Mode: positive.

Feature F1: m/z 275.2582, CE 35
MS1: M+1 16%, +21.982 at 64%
57.0702	39	C4H9+
59.0495	100	C3H7O+
71.0859	43	C5H11+
85.1016	33	C6H13+
117.0914	4	C6H13O2+
Assignment: Likely formula C16H34O3 ([M+H]+, ion C16H35O3+). Confidence 0.99. Retention 574 s.
Ranked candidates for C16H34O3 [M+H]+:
- 1-(1-decoxypropan-2-yloxy)propan-2-ol, CCCCCCCCCCOCC(C)OCC(C)O (0.11)
- CC(C)CCCC(C)CCOCC(C)OCC(C)O (in silico) (0.08)
- other (0.81)

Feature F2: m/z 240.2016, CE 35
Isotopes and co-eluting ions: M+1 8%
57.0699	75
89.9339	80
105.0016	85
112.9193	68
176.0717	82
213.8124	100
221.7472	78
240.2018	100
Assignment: Not annotated. Retention 564 s.

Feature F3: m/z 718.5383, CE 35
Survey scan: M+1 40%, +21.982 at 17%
57.0703	6	C4H9+
67.0547	5	C5H7+
69.0702	6	C5H9+
71.0859	6	C5H11+
81.0704	9	C6H9+
83.0860	5	C6H11+
95.0861	10	C7H11+
97.1016	4	C7H13+
109.1017	4	C8H13+
577.5212	100	C37H69O4+
Assignment: Level 3: PE 34:1 | C39H76NO8P | [M+H]+. Retention 564 s.

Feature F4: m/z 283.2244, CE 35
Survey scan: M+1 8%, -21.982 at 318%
57.0702	13	C4H9+
69.0704	10	C5H9+
89.9014	8
95.0861	11	C7H11+
137.9009	8
146.0163	7
159.1312	7
283.2259	100	precursor
Assignment: Likely formula C15H32O3 ([M+Na]+, ion C15H32NaO3+). Another ion of the same compound would help confirm this. Confidence 0.90. Retention 566 s.

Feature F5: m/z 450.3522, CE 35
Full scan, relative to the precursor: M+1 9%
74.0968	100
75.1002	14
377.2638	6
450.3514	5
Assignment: No annotation. Retention 571 s.

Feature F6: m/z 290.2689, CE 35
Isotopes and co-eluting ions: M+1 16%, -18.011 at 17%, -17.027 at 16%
57.0701	26	C4H9+
83.0766	13
88.0759	35	C4H10NO+
89.9180	15
168.8963	14
242.2486	38	C15H32NO+
290.2699	100	precursor
Assignment: Composition C16H36NO3+; not identified further. Confidence 0.96. Retention 573 s.
Ranked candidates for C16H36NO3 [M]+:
- dodecyl-hydroxy-bis(2-hydroxyethyl)azanium, CCCCCCCCCCCC[N+](O)(CCO)CCO (0.15)
- CCCCCCCCCCCC[N+](CO)(CO)CCO (in silico) (0.04)
- other (0.81)

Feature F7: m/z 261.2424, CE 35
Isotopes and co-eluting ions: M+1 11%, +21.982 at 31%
57.0702	36	C4H9+
59.0495	100	C3H7O+
71.0859	29	C5H11+
85.1016	22	C6H13+
103.0758	33	C5H11O2+
Assignment: Likely formula C15H32O3 ([M+H]+, ion C15H33O3+). Likely class: Organooxygen compounds. Confidence 0.97. Retention 565 s.
Ranked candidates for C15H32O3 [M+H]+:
- 1-[2-(2-methoxyethoxy)ethoxy]decane, CCCCCCCCCCOCCOCCOC (0.45)
- other (0.55)

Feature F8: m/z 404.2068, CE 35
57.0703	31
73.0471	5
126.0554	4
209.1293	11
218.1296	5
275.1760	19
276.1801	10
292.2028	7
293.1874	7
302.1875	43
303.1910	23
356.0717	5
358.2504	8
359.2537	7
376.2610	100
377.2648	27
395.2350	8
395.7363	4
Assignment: No confident match or formula. Retention 566 s.

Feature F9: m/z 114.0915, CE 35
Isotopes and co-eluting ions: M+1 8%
59.0502	1	C3H7O+
67.0546	2	C5H7+
68.0497	2	C4H6N+
69.0703	11	C5H9+
79.0547	14	C6H7+
96.0813	10	C6H10N+
97.0651	3	C6H9O+
104.0661	1
114.0919	100	precursor
Assignment: Composition C6H12NO+; not identified further. Confidence 1.00. Retention 565 s.

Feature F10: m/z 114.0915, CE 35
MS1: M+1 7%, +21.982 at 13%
55.0181	3	C3H3O+
55.0544	5	C4H7+
67.0545	2	C5H7+
68.0498	2	C4H6N+
69.0703	12	C5H9+
70.0654	1	C4H8N+
79.0546	15	C6H7+
96.0813	10	C6H10N+
102.1207	1
104.9064	1
111.0022	1
114.0918	100	precursor
Assignment: Composition C6H12NO+; not identified further. Confidence 1.00. Retention 574 s.

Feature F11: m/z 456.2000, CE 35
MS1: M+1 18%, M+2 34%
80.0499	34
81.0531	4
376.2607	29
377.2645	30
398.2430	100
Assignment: Not annotated. Retention 571 s.

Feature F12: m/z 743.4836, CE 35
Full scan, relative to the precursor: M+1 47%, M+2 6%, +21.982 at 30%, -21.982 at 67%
95.0858	4	C7H11+
195.0036	100	C3H9NaO6P+
549.4896	11
571.4730	6
743.4859	26	precursor
Assignment: Likely formula C38H73O10P ([M+Na]+, ion C38H73NaO10P+). Likely class: Glycerophospholipids. Confidence 0.99. Retention 575 s.

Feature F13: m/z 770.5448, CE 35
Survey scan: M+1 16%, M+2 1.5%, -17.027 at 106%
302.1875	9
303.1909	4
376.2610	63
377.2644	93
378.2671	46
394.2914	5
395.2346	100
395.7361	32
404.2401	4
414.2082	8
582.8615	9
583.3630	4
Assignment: Not annotated. Retention 568 s.

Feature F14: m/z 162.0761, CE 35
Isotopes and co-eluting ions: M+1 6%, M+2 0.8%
70.0655	12	C4H8N+
73.0288	100	C3H5O2+
116.0711	25	C5H10NO2+
Assignment: Composition C6H12NO4+; not identified further. Confidence 0.99. Retention 574 s.

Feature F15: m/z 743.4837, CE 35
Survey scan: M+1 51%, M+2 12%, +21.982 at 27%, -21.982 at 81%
95.0859	6	C7H11+
195.0036	100	C3H9NaO6P+
398.2430	9
399.2468	4
549.4900	12	C35H65O4+
571.4723	5	C35H64NaO4+
743.4863	27	precursor
Assignment: Likely formula C38H73O10P ([M+Na]+, ion C38H73NaO10P+). Confidence 0.95. Retention 564 s.

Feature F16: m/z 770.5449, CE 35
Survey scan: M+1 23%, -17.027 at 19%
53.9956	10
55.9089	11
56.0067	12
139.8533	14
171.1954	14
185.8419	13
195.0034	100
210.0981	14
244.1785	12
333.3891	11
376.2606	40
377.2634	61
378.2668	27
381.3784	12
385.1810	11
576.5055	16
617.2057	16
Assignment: No annotation. Retention 573 s.

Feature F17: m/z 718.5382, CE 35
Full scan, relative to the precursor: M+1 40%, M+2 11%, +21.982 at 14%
57.0703	6	C4H9+
67.0547	6	C5H7+
69.0703	6	C5H9+
71.0860	5	C5H11+
81.0704	9	C6H9+
83.0860	6	C6H11+
95.0861	12	C7H11+
97.1016	5	C7H13+
109.1018	5	C8H13+
577.5215	100	C37H69O4+
Assignment: Level 3: PE 34:1 | C39H76NO8P | [M+H]+. Retention 570 s.

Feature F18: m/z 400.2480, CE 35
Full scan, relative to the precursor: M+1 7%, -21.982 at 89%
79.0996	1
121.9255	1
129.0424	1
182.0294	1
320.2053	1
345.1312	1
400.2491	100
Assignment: No annotation. Retention 573 s.

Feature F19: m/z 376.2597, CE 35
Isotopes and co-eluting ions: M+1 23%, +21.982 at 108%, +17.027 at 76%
57.0702	4	C4H9+
125.0715	2	C6H9N2O+
126.0555	2	C6H8NO2+
208.1453	1	C11H18N3O+
209.1292	7	C11H17N2O2+
210.1132	1	C11H16NO3+
218.1296	3	C12H16N3O+
219.1139	2	C12H15N2O2+
275.1765	6	C16H23N2O2+
292.2031	6	C16H26N3O2+
293.1871	6	C16H25N2O3+
302.1875	12	C17H24N3O2+
358.2505	1	C21H32N3O2+
376.2610	100	precursor
Assignment: Composition C21H34N3O3+; not identified further. Likely class: Benzene and substituted derivatives. Confidence 0.94. Retention 572 s.

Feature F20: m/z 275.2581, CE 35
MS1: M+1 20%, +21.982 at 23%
57.0703	43	C4H9+
59.0495	100	C3H7O+
71.0860	43	C5H11+
85.1016	35	C6H13+
Assignment: Likely formula C16H34O3 ([M+H]+, ion C16H35O3+). Confidence 0.99. Retention 568 s.
Ranked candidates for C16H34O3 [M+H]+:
- 1-(1-decoxypropan-2-yloxy)propan-2-ol, CCCCCCCCCCOCC(C)OCC(C)O (0.11)
- CC(C)CCCC(C)CCOCC(C)OCC(C)O (in silico) (0.08)
- other (0.81)

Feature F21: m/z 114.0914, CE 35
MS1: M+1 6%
55.0181	3	C3H3O+
55.0545	5	C4H7+
67.0545	2	C5H7+
68.0497	1	C4H6N+
69.0703	15	C5H9+
72.0810	2	C4H10N+
73.0899	1
79.0547	16	C6H7+
96.0812	9	C6H10N+
97.0652	2	C6H9O+
114.0919	100	precursor
Assignment: Composition C6H12NO+; not identified further. Confidence 1.00. Retention 569 s.

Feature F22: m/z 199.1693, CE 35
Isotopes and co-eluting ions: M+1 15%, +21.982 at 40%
55.0546	14	C4H7+
58.9429	7
69.0703	100	C5H9+
74.0968	12
76.9535	8
83.0858	7	C6H11+
104.9486	23
106.9644	16
111.1174	37	C8H15+
120.9435	6
152.9697	11
Assignment: Composition C12H23O2+; not identified further. Confidence 1.00. Retention 564 s.

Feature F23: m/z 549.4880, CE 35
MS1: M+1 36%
55.0544	6	C4H7+
57.0703	13	C4H9+
67.0546	12	C5H7+
69.0702	12	C5H9+
71.0859	13	C5H11+
79.0546	3	C6H7+
81.0702	16	C6H9+
83.0859	12	C6H11+
85.1015	5	C6H13+
93.0701	6	C7H9+
95.0860	21	C7H11+
97.1013	7	C7H13+
107.0858	3	C8H11+
109.1017	9	C8H13+
111.1171	3	C8H15+
121.1015	6	C9H13+
123.1171	3	C9H15+
135.1176	4	C10H15+
137.1329	3	C10H17+
237.2223	5	C16H29O+
239.2375	3	C16H31O+
549.4897	100	precursor
Assignment: Composition C35H65O4+; not identified further. Confidence 1.00. Retention 571 s.

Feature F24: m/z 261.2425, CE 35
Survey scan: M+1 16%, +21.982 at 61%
57.0702	32	C4H9+
59.0495	100	C3H7O+
71.0859	23	C5H11+
85.1017	20	C6H13+
103.0759	32	C5H11O2+
Assignment: Likely formula C15H32O3 ([M+H]+, ion C15H33O3+). Confidence 0.97. Retention 571 s.
Ranked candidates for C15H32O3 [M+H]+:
- 1-[2-(2-methoxyethoxy)ethoxy]decane, CCCCCCCCCCOCCOCCOC (0.45)
- other (0.55)

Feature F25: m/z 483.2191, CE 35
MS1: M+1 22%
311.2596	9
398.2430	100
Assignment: No confident match or formula. Retention 571 s.

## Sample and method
Organism or sample type: Vibrio cholerae
MS platform: Thermo Fusion Orbitrap
Material: bacterial cells
Strain: N16961 background
Method: rp pos
Sample: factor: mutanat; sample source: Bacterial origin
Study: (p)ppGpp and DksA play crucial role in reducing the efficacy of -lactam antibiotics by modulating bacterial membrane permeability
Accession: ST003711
